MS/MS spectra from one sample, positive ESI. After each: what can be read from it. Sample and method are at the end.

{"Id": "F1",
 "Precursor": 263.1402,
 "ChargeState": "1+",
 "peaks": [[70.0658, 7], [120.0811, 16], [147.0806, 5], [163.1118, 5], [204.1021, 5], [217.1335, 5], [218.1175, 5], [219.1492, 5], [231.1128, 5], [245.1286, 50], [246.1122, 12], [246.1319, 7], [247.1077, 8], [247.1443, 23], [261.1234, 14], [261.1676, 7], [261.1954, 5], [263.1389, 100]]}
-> The ion is C14H19N2O3+. Confidence 0.98. RT 3.4 min.
Peak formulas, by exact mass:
70.0658 = C4H8N+ (loss of C10H11NO3)
120.0811 = C8H10N+ (loss of C6H9NO3)
147.0806 = C10H11O+ (loss of C4H8N2O2)
163.1118 = C11H15O+ (loss of C3H4N2O2)
204.1021 = C12H14NO2+ (loss of C2H5NO)
217.1335 = C13H17N2O+ (loss of CH2O2)
218.1175 = C13H16NO2+ (loss of CH3NO)
219.1492 = C13H19N2O+ (loss of CO2)
231.1128 = C13H15N2O2+ (loss of CH4O)
245.1286 = C14H17N2O2+ (loss of H2O)
246.1122 = C14H16NO3+ (loss of NH3)
247.1077 = C13H15N2O3+ (loss of CH4)
263.1389 = C14H19N2O3+ (precursor)

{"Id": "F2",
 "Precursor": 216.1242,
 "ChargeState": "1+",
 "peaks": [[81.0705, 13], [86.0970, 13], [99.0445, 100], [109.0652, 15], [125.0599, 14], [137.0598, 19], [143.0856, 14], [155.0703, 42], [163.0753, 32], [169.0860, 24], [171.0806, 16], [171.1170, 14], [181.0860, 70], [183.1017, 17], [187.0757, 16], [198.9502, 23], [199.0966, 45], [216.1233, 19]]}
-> Likely formula C10H14O4 ([M+NH4]+, ion C10H18NO4+). Confidence 0.99. RT 3.4 min.
Peak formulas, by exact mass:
81.0705 = C6H9+ (loss of C4H9NO4)
99.0445 = C5H7O2+ (loss of C5H11NO2)
109.0652 = C7H9O+ (loss of C3H9NO3)
125.0599 = C7H9O2+ (loss of C3H9NO2)
137.0598 = C8H9O2+ (loss of C2H9NO2)
155.0703 = C8H11O3+ (loss of C2H7NO)
163.0753 = C10H11O2+ (loss of 2 H2O + NH3)
169.0860 = C9H13O3+ (loss of CH5NO)
181.0860 = C10H13O3+ (loss of H2O + NH3)
199.0966 = C10H15O4+ (loss of NH3)
216.1233 = C10H18NO4+ (precursor)

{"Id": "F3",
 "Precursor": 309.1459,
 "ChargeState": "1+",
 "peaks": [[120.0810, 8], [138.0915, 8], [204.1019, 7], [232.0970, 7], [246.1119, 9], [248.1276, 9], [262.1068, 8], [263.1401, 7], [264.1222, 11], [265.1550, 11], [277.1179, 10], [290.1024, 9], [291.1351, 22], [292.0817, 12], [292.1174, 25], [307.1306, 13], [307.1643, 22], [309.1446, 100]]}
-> The ion is C15H21N2O5+. Confidence 0.96. RT 3.4 min.
Peak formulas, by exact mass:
120.0810 = C8H10N+ (loss of C7H11NO5)
138.0915 = C8H12NO+ (loss of C7H9NO4)
204.1019 = C12H14NO2+ (loss of C3H7NO3)
232.0970 = C13H14NO3+ (loss of C2H7NO2)
246.1119 = C14H16NO3+ (loss of CH5NO2)
248.1276 = C14H18NO3+ (loss of CH3NO2)
262.1068 = C14H16NO4+ (loss of CH5NO)
263.1401 = C14H19N2O3+ (loss of CH2O2)
264.1222 = C14H18NO4+ (loss of CH3NO)
265.1550 = C14H21N2O3+ (loss of CO2)
277.1179 = C14H17N2O4+ (loss of CH4O)
291.1351 = C15H19N2O4+ (loss of H2O)
292.1174 = C15H18NO5+ (loss of NH3)
309.1446 = C15H21N2O5+ (precursor)

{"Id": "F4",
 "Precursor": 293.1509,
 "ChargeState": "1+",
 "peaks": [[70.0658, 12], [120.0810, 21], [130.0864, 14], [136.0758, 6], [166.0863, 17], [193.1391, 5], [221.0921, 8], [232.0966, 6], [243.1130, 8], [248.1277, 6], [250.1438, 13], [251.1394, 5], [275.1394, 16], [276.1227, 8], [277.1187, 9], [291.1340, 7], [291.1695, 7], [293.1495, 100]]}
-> The ion is C15H21N2O4+. Confidence 0.96. RT 3.4 min.
Peak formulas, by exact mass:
70.0658 = C4H8N+
120.0810 = C8H10N+ (loss of C7H11NO4)
130.0864 = C6H12NO2+ (loss of C9H9NO2)
136.0758 = C8H10NO+ (loss of C7H11NO3)
166.0863 = C9H12NO2+ (loss of C6H9NO2)
221.0921 = C11H13N2O3+ (loss of C4H8O)
232.0966 = C13H14NO3+ (loss of C2H7NO)
243.1130 = C14H15N2O2+ (loss of CH6O2)
248.1277 = C14H18NO3+ (loss of CH3NO)
250.1438 = C14H20NO3+ (loss of HNCO)
251.1394 = C13H19N2O3+ (loss of C2H2O)
275.1394 = C15H19N2O3+ (loss of H2O)
276.1227 = C15H18NO4+ (loss of NH3)
277.1187 = C14H17N2O4+ (loss of CH4)
293.1495 = C15H21N2O4+ (precursor)

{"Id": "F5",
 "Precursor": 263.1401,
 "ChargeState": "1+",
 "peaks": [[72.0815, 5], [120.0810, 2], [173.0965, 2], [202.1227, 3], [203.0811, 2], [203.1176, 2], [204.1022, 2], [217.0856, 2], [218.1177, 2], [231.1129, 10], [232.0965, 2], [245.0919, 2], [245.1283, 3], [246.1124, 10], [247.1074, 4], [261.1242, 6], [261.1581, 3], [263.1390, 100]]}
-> The ion is C14H19N2O3+. Confidence 1.00. RT 3.5 min.
Peak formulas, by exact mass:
72.0815 = C4H10N+ (loss of C10H9NO3)
120.0810 = C8H10N+ (loss of C6H9NO3)
173.0965 = C12H13O+ (loss of C2H6N2O2)
202.1227 = C13H16NO+ (loss of CH3NO2)
203.0811 = C11H11N2O2+ (loss of C3H8O)
203.1176 = C12H15N2O+ (loss of C2H4O2)
204.1022 = C12H14NO2+ (loss of C2H5NO)
217.0856 = C13H13O3+ (loss of CH6N2)
218.1177 = C13H16NO2+ (loss of CH3NO)
231.1129 = C13H15N2O2+ (loss of CH4O)
232.0965 = C13H14NO3+ (loss of CH5N)
245.1283 = C14H17N2O2+ (loss of H2O)
246.1124 = C14H16NO3+ (loss of NH3)
247.1074 = C13H15N2O3+ (loss of CH4)
263.1390 = C14H19N2O3+ (precursor)

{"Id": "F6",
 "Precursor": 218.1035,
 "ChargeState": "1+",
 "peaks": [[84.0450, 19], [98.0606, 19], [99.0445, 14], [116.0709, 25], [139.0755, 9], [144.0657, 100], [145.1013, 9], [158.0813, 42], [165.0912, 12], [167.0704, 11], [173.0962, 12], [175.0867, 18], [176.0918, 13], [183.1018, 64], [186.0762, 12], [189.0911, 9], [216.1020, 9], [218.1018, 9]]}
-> Likely formula C9H15NO5 ([M+H]+, ion C9H16NO5+). Confidence 0.93. RT 3.5 min.
Peak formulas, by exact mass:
84.0450 = C4H6NO+ (loss of C5H10O4)
98.0606 = C5H8NO+ (loss of C4H8O4)
99.0445 = C5H7O2+ (loss of C4H9NO3)
116.0709 = C5H10NO2+ (loss of C4H6O3)
139.0755 = C8H11O2+ (loss of CH5NO3)
144.0657 = C6H10NO3+ (loss of C3H6O2)
158.0813 = C7H12NO3+ (loss of C2H4O2)
176.0918 = C7H14NO4+ (loss of C2H2O)
186.0762 = C8H12NO4+ (loss of CH4O)
218.1018 = C9H16NO5+ (precursor)
Structure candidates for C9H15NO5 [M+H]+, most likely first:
dimethyl (2S)-2-acetamidopentanedioate, COC(=O)CCC(NC(C)=O)C(=O)OC, p=0.45
2-(butanoylamino)pentanedioic acid, CCCC(=O)NC(CCC(=O)O)C(=O)O, p=0.16
something else, p=0.39

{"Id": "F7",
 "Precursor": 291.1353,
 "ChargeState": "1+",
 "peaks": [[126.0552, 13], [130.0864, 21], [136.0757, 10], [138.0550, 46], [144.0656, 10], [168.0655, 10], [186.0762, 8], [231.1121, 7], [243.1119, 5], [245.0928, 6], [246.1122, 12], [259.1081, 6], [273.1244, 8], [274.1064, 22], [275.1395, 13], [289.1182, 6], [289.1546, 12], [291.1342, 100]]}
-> The ion is C15H19N2O4+. Confidence 0.99. RT 3.5 min.
Peak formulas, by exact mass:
126.0552 = C6H8NO2+ (loss of C9H11NO2)
130.0864 = C6H12NO2+ (loss of C9H7NO2)
136.0757 = C8H10NO+ (loss of C7H9NO3)
138.0550 = C7H8NO2+ (loss of C8H11NO2)
144.0656 = C6H10NO3+ (loss of C9H9NO)
168.0655 = C8H10NO3+ (loss of C7H9NO)
186.0762 = C8H12NO4+ (loss of C7H7N)
231.1121 = C13H15N2O2+ (loss of C2H4O2)
243.1119 = C14H15N2O2+ (loss of CH4O2)
245.0928 = C13H13N2O3+ (loss of C2H6O)
246.1122 = C14H16NO3+ (loss of CH3NO)
259.1081 = C14H15N2O3+ (loss of CH4O)
273.1244 = C15H17N2O3+ (loss of H2O)
274.1064 = C15H16NO4+ (loss of NH3)
291.1342 = C15H19N2O4+ (precursor)

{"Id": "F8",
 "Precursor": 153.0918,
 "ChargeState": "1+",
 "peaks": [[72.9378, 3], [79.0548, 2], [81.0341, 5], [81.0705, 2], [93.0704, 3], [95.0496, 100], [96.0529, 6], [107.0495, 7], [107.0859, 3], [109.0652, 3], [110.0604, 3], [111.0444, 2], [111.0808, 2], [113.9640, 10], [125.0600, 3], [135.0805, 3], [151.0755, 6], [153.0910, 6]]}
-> The ion is C9H13O2+. Confidence 1.00. RT 3.5 min.
Peak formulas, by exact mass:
81.0341 = C5H5O+ (loss of C4H8O)
95.0496 = C6H7O+ (loss of C3H6O)
107.0495 = C7H7O+ (loss of C2H6O)
153.0910 = C9H13O2+ (precursor)

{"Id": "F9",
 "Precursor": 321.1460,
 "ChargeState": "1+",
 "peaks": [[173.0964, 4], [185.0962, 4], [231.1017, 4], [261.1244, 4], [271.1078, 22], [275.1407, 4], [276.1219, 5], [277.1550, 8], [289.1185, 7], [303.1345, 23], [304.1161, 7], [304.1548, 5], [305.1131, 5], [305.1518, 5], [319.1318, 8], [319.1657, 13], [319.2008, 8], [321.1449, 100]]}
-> The ion is C16H21N2O5+. Confidence 0.93. RT 3.6 min.
Peak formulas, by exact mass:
173.0964 = C12H13O+ (loss of C4H8N2O4)
185.0962 = C13H13O+ (loss of C3H8N2O4)
231.1017 = C14H15O3+ (loss of C2H6N2O2)
261.1244 = C14H17N2O3+ (loss of C2H4O2)
271.1078 = C15H15N2O3+ (loss of CH6O2)
275.1407 = C15H19N2O3+ (loss of CH2O2)
277.1550 = C15H21N2O3+ (loss of CO2)
289.1185 = C15H17N2O4+ (loss of CH4O)
303.1345 = C16H19N2O4+ (loss of H2O)
305.1131 = C15H17N2O5+ (loss of CH4)
321.1449 = C16H21N2O5+ (precursor)

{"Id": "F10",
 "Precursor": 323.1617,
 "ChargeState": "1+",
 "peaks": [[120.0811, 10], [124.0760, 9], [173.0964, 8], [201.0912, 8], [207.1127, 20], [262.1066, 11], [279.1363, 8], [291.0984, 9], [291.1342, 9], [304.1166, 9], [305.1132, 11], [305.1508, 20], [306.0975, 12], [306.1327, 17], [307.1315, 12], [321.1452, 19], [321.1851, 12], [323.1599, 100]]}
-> Tentative composition C16H23N2O5+. Confidence 0.82. RT 3.6 min.
Peak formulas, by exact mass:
120.0811 = C8H10N+
124.0760 = C7H10NO+ (loss of C9H13NO4)
173.0964 = C12H13O+ (loss of C4H10N2O4)
201.0912 = C13H13O2+ (loss of C3H10N2O3)
207.1127 = C11H15N2O2+ (loss of C5H8O3)
262.1066 = C14H16NO4+ (loss of C2H7NO)
291.1342 = C15H19N2O4+ (loss of CH4O)
305.1508 = C16H21N2O4+ (loss of H2O)
306.1327 = C16H20NO5+ (loss of NH3)
323.1599 = C16H23N2O5+ (precursor)

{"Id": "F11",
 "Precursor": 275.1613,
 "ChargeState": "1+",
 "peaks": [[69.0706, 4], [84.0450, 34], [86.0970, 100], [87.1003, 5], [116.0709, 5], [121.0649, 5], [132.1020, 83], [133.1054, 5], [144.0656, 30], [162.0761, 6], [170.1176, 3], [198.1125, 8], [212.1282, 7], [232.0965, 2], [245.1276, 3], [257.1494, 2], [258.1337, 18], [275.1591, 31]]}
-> Level 3: related to the [M+H]+ ion of gamma-Glutamylleucine, CC(C)CC(NC(=O)CCC(N)C(=O)O)C(=O)O, with +CH2 (+14.0157 Da). Formula C12H22N2O5, [M+H]+. Suggests one more CH2 (methylated form or homolog). The scaffold is a hypothesis. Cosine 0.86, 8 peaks. RT 3.6 min.
Peak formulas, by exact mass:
84.0450 = C4H6NO+ (loss of C8H17NO4)
86.0970 = C5H12N+ (loss of C7H11NO5)
116.0709 = C5H10NO2+ (loss of C7H13NO3)
132.1020 = C6H14NO2+ (loss of C6H9NO3)
144.0656 = C6H10NO3+ (loss of C6H13NO2)
170.1176 = C9H16NO2+ (loss of C3H7NO3)
198.1125 = C10H16NO3+ (loss of C2H7NO2)
212.1282 = C11H18NO3+ (loss of CH5NO2)
257.1494 = C12H21N2O4+ (loss of H2O)
258.1337 = C12H20NO5+ (loss of NH3)
275.1591 = C12H23N2O5+ (precursor)

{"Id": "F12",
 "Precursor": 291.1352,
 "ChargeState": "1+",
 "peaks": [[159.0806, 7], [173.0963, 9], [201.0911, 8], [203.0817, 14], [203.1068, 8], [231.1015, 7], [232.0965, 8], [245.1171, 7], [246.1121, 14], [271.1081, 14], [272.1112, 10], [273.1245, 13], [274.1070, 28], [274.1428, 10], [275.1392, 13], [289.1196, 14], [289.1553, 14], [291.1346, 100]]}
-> The ion is C15H19N2O4+. Confidence 0.99. RT 3.6 min.
Peak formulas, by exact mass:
159.0806 = C11H11O+ (loss of C4H8N2O3)
173.0963 = C12H13O+ (loss of C3H6N2O3)
201.0911 = C13H13O2+ (loss of C2H6N2O2)
203.0817 = C11H11N2O2+ (loss of C4H8O2)
203.1068 = C13H15O2+ (loss of C2H4N2O2)
231.1015 = C14H15O3+ (loss of CH4N2O)
232.0965 = C13H14NO3+ (loss of C2H5NO)
246.1121 = C14H16NO3+ (loss of CH3NO)
273.1245 = C15H17N2O3+ (loss of H2O)
274.1070 = C15H16NO4+ (loss of NH3)
291.1346 = C15H19N2O4+ (precursor)

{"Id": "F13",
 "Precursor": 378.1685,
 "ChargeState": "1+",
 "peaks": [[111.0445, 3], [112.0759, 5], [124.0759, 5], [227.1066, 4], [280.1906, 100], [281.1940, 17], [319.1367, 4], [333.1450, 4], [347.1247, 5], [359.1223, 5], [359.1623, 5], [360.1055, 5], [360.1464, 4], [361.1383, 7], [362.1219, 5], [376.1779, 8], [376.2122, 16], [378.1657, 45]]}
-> No annotation. RT 3.6 min.

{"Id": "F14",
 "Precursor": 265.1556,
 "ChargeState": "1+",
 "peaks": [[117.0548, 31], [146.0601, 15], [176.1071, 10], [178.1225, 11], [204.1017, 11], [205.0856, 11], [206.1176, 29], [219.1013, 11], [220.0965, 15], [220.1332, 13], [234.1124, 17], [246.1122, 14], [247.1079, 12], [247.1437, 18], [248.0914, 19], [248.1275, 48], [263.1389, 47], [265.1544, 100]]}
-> The ion is C14H21N2O3+. Confidence 0.99. RT 3.6 min.
Peak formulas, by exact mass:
117.0548 = C5H9O3+ (loss of C9H12N2)
146.0601 = C9H8NO+ (loss of C5H13NO2)
176.1071 = C11H14NO+ (loss of C3H7NO2)
178.1225 = C11H16NO+ (loss of C3H5NO2)
204.1017 = C12H14NO2+ (loss of C2H7NO)
205.0856 = C12H13O3+ (loss of C2H8N2)
206.1176 = C12H16NO2+ (loss of C2H5NO)
219.1013 = C13H15O3+ (loss of CH6N2)
220.0965 = C12H14NO3+ (loss of C2H7N)
220.1332 = C13H18NO2+ (loss of CH3NO)
234.1124 = C13H16NO3+ (loss of CH5N)
247.1437 = C14H19N2O2+ (loss of H2O)
248.1275 = C14H18NO3+ (loss of NH3)
265.1544 = C14H21N2O3+ (precursor)

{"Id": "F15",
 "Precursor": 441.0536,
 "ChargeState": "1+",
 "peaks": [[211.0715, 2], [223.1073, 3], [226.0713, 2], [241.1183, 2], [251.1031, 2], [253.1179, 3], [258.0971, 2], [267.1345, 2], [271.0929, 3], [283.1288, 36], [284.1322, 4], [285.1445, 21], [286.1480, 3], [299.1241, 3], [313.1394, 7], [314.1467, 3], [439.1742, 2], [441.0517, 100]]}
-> No annotation. RT 3.6 min.

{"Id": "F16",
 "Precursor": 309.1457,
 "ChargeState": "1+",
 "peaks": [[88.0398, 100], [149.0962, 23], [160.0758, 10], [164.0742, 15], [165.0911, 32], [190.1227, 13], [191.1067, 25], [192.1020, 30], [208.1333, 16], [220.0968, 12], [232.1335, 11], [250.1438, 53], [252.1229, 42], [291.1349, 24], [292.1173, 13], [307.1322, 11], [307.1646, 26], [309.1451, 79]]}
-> The ion is C15H21N2O5+. Confidence 0.99. RT 3.7 min.
Peak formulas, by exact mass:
88.0398 = C3H6NO2+
149.0962 = C10H13O+ (loss of C5H8N2O4)
160.0758 = C10H10NO+ (loss of C5H11NO4)
165.0911 = C10H13O2+ (loss of C5H8N2O3)
190.1227 = C12H16NO+ (loss of C3H5NO4)
191.1067 = C12H15O2+ (loss of C3H6N2O3)
192.1020 = C11H14NO2+ (loss of C4H7NO3)
208.1333 = C12H18NO2+ (loss of C3H3NO3)
220.0968 = C12H14NO3+ (loss of C3H7NO2)
232.1335 = C14H18NO2+ (loss of CH3NO3)
250.1438 = C14H20NO3+ (loss of CHNO2)
252.1229 = C13H18NO4+ (loss of C2H3NO)
291.1349 = C15H19N2O4+ (loss of H2O)
292.1173 = C15H18NO5+ (loss of NH3)
309.1451 = C15H21N2O5+ (precursor)

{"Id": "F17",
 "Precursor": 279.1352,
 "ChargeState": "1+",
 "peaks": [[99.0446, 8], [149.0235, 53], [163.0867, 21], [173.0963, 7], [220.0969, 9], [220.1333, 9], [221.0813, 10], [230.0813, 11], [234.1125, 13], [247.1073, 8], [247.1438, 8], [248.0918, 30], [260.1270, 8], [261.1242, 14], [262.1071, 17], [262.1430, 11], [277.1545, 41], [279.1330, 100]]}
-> The ion is C14H19N2O4+. Confidence 0.97. RT 3.7 min.
Peak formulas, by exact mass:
99.0446 = C5H7O2+ (loss of C9H12N2O2)
149.0235 = C8H5O3+ (loss of C6H14N2O)
163.0867 = C9H11N2O+ (loss of C5H8O3)
173.0963 = C12H13O+ (loss of C2H6N2O3)
220.0969 = C12H14NO3+ (loss of C2H5NO)
220.1333 = C13H18NO2+ (loss of CHNO2)
221.0813 = C12H13O4+ (loss of C2H6N2)
230.0813 = C13H12NO3+ (loss of CH7NO)
234.1125 = C13H16NO3+ (loss of CH3NO)
247.1073 = C13H15N2O3+ (loss of CH4O)
248.0918 = C13H14NO4+ (loss of CH5N)
261.1242 = C14H17N2O3+ (loss of H2O)
262.1071 = C14H16NO4+ (loss of NH3)
279.1330 = C14H19N2O4+ (precursor)

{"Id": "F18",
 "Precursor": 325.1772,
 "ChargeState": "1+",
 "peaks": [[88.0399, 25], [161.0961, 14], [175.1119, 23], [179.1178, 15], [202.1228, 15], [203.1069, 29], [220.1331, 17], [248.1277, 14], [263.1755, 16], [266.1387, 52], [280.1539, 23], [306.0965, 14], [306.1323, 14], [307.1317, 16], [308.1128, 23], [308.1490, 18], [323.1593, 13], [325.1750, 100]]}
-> Likely formula C16H21NO5 ([M+NH4]+, ion C16H25N2O5+). Confidence 0.82. RT 3.7 min.
Peak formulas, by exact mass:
88.0399 = C3H6NO2+
161.0961 = C11H13O+ (loss of C5H12N2O4)
175.1119 = C12H15O+ (loss of C4H10N2O4)
179.1178 = C10H15N2O+ (loss of C6H10O4)
202.1228 = C13H16NO+ (loss of C3H9NO4)
203.1069 = C13H15O2+ (loss of C3H10N2O3)
220.1331 = C13H18NO2+ (loss of C3H7NO3)
248.1277 = C14H18NO3+ (loss of C2H7NO2)
263.1755 = C15H23N2O2+ (loss of CH2O3)
266.1387 = C14H20NO4+ (loss of C2H5NO)
280.1539 = C15H22NO4+ (loss of CH3NO)
308.1490 = C16H22NO5+ (loss of NH3)
325.1750 = C16H25N2O5+ (precursor)

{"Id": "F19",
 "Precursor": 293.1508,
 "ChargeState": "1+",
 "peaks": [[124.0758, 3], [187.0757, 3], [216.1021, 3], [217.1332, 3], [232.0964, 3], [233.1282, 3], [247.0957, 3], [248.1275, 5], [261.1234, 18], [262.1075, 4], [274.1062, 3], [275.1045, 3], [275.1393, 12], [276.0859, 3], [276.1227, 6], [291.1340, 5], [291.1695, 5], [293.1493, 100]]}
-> The ion is C15H21N2O4+. Confidence 0.98. RT 3.7 min.
Peak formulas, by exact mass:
124.0758 = C7H10NO+ (loss of C8H11NO3)
187.0757 = C12H11O2+ (loss of C3H10N2O2)
216.1021 = C13H14NO2+ (loss of C2H7NO2)
217.1332 = C13H17N2O+ (loss of C2H4O3)
232.0964 = C13H14NO3+ (loss of C2H7NO)
233.1282 = C13H17N2O2+ (loss of C2H4O2)
247.0957 = C14H15O4+ (loss of CH6N2)
248.1275 = C14H18NO3+ (loss of CH3NO)
261.1234 = C14H17N2O3+ (loss of CH4O)
262.1075 = C14H16NO4+ (loss of CH5N)
275.1393 = C15H19N2O3+ (loss of H2O)
276.1227 = C15H18NO4+ (loss of NH3)
293.1493 = C15H21N2O4+ (precursor)

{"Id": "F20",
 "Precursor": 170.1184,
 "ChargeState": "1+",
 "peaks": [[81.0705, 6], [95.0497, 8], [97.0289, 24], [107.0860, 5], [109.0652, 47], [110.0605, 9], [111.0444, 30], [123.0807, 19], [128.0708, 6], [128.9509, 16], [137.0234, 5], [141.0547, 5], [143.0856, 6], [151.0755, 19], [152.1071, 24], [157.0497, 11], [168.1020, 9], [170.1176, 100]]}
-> The ion is C9H16NO2+. Confidence 0.98. RT 3.7 min.
Peak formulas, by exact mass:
81.0705 = C6H9+ (loss of C3H7NO2)
95.0497 = C6H7O+ (loss of C3H9NO)
97.0289 = C5H5O2+ (loss of C4H11N)
107.0860 = C8H11+ (loss of CH5NO2)
109.0652 = C7H9O+ (loss of C2H7NO)
110.0605 = C6H8NO+ (loss of C3H8O)
111.0444 = C6H7O2+ (loss of C3H9N)
123.0807 = C8H11O+ (loss of CH5NO)
128.0708 = C6H10NO2+ (loss of C3H6)
152.1071 = C9H14NO+ (loss of H2O)
170.1176 = C9H16NO2+ (precursor)

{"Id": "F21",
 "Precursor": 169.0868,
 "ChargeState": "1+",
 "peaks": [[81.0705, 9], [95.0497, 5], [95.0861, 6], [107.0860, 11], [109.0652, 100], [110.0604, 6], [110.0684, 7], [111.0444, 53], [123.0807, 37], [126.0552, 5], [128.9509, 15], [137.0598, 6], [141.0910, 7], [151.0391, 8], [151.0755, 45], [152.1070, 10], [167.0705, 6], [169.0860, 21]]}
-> The ion is C9H13O3+. Confidence 1.00. RT 3.7 min.
Peak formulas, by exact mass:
81.0705 = C6H9+ (loss of C3H4O3)
95.0497 = C6H7O+ (loss of C3H6O2)
95.0861 = C7H11+ (loss of C2H2O3)
107.0860 = C8H11+ (loss of CH2O3)
109.0652 = C7H9O+ (loss of C2H4O2)
111.0444 = C6H7O2+ (loss of C3H6O)
123.0807 = C8H11O+ (loss of CH2O2)
137.0598 = C8H9O2+ (loss of CH4O)
141.0910 = C8H13O2+ (loss of CO)
151.0755 = C9H11O2+ (loss of H2O)
169.0860 = C9H13O3+ (precursor)

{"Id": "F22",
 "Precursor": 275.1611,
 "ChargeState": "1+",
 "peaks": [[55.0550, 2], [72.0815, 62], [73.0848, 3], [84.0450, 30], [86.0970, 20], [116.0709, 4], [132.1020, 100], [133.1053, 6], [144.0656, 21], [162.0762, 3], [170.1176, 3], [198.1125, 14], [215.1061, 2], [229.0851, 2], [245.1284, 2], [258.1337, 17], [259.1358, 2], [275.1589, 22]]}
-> Likely formula C12H22N2O5 ([M+H]+, ion C12H23N2O5+). Likely class: Carboxylic acids and derivatives. Confidence 0.99. RT 3.7 min.
Peak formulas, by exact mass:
72.0815 = C4H10N+
84.0450 = C4H6NO+ (loss of C8H17NO4)
86.0970 = C5H12N+ (loss of C7H11NO5)
132.1020 = C6H14NO2+ (loss of C6H9NO3)
144.0656 = C6H10NO3+ (loss of C6H13NO2)
198.1125 = C10H16NO3+ (loss of C2H7NO2)
258.1337 = C12H20NO5+ (loss of NH3)
275.1589 = C12H23N2O5+ (precursor)
Structure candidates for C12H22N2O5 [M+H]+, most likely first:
COC(=O)C(N)CCC(=O)NC(C(=O)OC)C(C)C (in silico), p=0.14
something else, p=0.86

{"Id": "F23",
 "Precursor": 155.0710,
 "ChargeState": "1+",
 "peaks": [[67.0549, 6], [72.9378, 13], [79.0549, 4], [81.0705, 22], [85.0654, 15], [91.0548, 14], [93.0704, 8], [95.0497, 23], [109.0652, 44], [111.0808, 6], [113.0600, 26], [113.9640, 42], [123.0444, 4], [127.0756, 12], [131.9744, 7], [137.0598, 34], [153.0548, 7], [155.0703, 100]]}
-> The ion is C8H11O3+. Confidence 0.99. RT 3.7 min.
Peak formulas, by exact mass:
67.0549 = C5H7+ (loss of C3H4O3)
79.0549 = C6H7+ (loss of C2H4O3)
81.0705 = C6H9+ (loss of C2H2O3)
85.0654 = C5H9O+ (loss of C3H2O2)
91.0548 = C7H7+ (loss of CH2O2 + H2O)
93.0704 = C7H9+ (loss of CH2O3)
95.0497 = C6H7O+ (loss of C2H4O2)
109.0652 = C7H9O+ (loss of CH2O2)
111.0808 = C7H11O+ (loss of CO2)
113.0600 = C6H9O2+ (loss of C2H2O)
123.0444 = C7H7O2+ (loss of CH4O)
127.0756 = C7H11O2+ (loss of CO)
137.0598 = C8H9O2+ (loss of H2O)
155.0703 = C8H11O3+ (precursor)

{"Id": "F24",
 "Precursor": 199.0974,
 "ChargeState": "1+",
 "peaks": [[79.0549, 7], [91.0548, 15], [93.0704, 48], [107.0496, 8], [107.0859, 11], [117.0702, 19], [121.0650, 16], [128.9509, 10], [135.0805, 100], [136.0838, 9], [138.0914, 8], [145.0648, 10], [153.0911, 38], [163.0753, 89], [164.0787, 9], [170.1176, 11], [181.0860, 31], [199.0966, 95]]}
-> The ion is C10H15O4+. Confidence 1.00. RT 3.7 min.
Peak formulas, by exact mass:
79.0549 = C6H7+ (loss of C4H8O4)
91.0548 = C7H7+ (loss of C3H8O4)
93.0704 = C7H9+ (loss of C3H6O4)
107.0496 = C7H7O+ (loss of C3H8O3)
107.0859 = C8H11+ (loss of C2H4O4)
117.0702 = C9H9+ (loss of CH6O4)
121.0650 = C8H9O+ (loss of C2H6O3)
135.0805 = C9H11O+ (loss of CH2O2 + H2O)
145.0648 = C10H9O+ (loss of 3 H2O)
153.0911 = C9H13O2+ (loss of CH2O2)
163.0753 = C10H11O2+ (loss of 2 H2O)
181.0860 = C10H13O3+ (loss of H2O)
199.0966 = C10H15O4+ (precursor)

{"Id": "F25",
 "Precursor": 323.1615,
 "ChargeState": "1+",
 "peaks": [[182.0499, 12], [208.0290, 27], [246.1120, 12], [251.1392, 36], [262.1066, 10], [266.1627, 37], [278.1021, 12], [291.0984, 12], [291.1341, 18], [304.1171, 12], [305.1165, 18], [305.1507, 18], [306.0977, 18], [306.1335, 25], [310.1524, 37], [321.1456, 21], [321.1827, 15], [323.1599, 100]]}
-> The ion is C16H23N2O5+. Confidence 0.91. RT 3.8 min.
Peak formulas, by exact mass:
246.1120 = C14H16NO3+ (loss of C2H7NO2)
251.1392 = C13H19N2O3+ (loss of C3H4O2)
262.1066 = C14H16NO4+ (loss of C2H7NO)
266.1627 = C14H22N2O3+•
278.1021 = C14H16NO5+ (loss of C2H7N)
291.1341 = C15H19N2O4+ (loss of CH4O)
305.1507 = C16H21N2O4+ (loss of H2O)
306.1335 = C16H20NO5+ (loss of NH3)
310.1524 = C15H22N2O5+•
323.1599 = C16H23N2O5+ (precursor)

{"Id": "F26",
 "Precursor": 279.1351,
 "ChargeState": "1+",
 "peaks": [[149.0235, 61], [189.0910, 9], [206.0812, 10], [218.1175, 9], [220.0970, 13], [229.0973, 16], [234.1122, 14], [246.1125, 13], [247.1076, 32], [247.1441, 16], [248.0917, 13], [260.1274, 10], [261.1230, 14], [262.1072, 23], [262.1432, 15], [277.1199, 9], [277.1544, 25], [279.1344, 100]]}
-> The ion is C14H19N2O4+. Confidence 0.97. RT 3.8 min.
Peak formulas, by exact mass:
149.0235 = C8H5O3+ (loss of C6H14N2O)
189.0910 = C12H13O2+ (loss of C2H6N2O2)
206.0812 = C11H12NO3+ (loss of C3H7NO)
218.1175 = C13H16NO2+ (loss of CH3NO2)
220.0970 = C12H14NO3+ (loss of C2H5NO)
229.0973 = C13H13N2O2+ (loss of CH6O2)
234.1122 = C13H16NO3+ (loss of CH3NO)
247.1076 = C13H15N2O3+ (loss of CH4O)
248.0917 = C13H14NO4+ (loss of CH5N)
261.1230 = C14H17N2O3+ (loss of H2O)
262.1072 = C14H16NO4+ (loss of NH3)
279.1344 = C14H19N2O4+ (precursor)

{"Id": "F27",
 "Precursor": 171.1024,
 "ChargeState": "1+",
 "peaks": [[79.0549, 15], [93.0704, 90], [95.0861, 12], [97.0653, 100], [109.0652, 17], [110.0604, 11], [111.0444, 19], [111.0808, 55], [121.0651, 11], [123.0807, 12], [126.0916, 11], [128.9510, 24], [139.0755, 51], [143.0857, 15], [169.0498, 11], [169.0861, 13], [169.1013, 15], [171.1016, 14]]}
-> The ion is C9H15O3+. Confidence 0.99. RT 3.9 min.
Peak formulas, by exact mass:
79.0549 = C6H7+ (loss of C3H8O3)
93.0704 = C7H9+ (loss of C2H6O3)
95.0861 = C7H11+ (loss of C2H4O3)
97.0653 = C6H9O+ (loss of C3H6O2)
109.0652 = C7H9O+ (loss of C2H6O2)
111.0444 = C6H7O2+ (loss of C3H8O)
111.0808 = C7H11O+ (loss of C2H4O2)
121.0651 = C8H9O+ (loss of CH6O2)
123.0807 = C8H11O+ (loss of CH4O2)
139.0755 = C8H11O2+ (loss of CH4O)
171.1016 = C9H15O3+ (precursor)

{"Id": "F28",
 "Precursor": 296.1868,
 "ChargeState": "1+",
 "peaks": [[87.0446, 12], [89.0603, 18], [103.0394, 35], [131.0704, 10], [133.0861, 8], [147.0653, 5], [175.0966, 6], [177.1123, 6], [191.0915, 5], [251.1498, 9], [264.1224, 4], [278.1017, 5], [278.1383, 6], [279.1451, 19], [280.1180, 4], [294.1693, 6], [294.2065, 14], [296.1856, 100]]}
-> The ion is C16H26NO4+. Confidence 0.91. RT 3.9 min.
Peak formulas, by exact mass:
87.0446 = C4H7O2+
103.0394 = C4H7O3+ (loss of C12H19NO)
131.0704 = C6H11O3+ (loss of C10H15NO)
147.0653 = C6H11O4+ (loss of C10H15N)
175.0966 = C8H15O4+ (loss of C8H11N)
296.1856 = C16H26NO4+ (precursor)

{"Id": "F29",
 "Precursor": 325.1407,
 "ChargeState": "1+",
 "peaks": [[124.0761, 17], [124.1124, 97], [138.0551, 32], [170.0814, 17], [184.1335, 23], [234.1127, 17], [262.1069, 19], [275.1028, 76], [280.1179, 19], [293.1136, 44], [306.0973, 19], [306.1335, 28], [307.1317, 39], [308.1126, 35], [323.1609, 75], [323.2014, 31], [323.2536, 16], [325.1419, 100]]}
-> The ion is C15H21N2O6+. Confidence 0.91. RT 3.9 min.
Peak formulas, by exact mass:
124.0761 = C7H10NO+
124.1124 = C8H14N+
138.0551 = C7H8NO2+ (loss of C8H13NO4)
170.0814 = C8H12NO3+ (loss of C7H9NO3)
184.1335 = C10H18NO2+ (loss of C5H3NO4)
234.1127 = C13H16NO3+ (loss of C2H5NO3)
262.1069 = C14H16NO4+ (loss of CH5NO2)
275.1028 = C14H15N2O4+ (loss of CH6O2)
280.1179 = C14H18NO5+ (loss of CH3NO)
293.1136 = C14H17N2O5+ (loss of CH4O)
308.1126 = C15H18NO6+ (loss of NH3)
325.1419 = C15H21N2O6+ (precursor)
Structure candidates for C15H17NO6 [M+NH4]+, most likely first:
COC(=O)C1C(=O)C(C(=O)c2cc(C)no2)C(=O)CC1(C)C, p=0.13
CCC1(O)C(=O)OCc2c1cc1n(c2=O)CCC12OCCO2, p=0.07
COC(=O)C1=C(O)C(C(=O)c2cc(C)no2)C(=O)CC1(C)C, p=0.04
something else, p=0.76

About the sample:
Listed for the study as a whole: Synechococcus, environmental samples
Instrument: Q Exactive HF-X
Preparation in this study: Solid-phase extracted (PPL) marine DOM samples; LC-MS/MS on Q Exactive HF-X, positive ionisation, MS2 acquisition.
This injection: method: positive mode, MS2, Q Exactive HF-X
Title: DOM Interlab-LCMS 2021 - lab 18
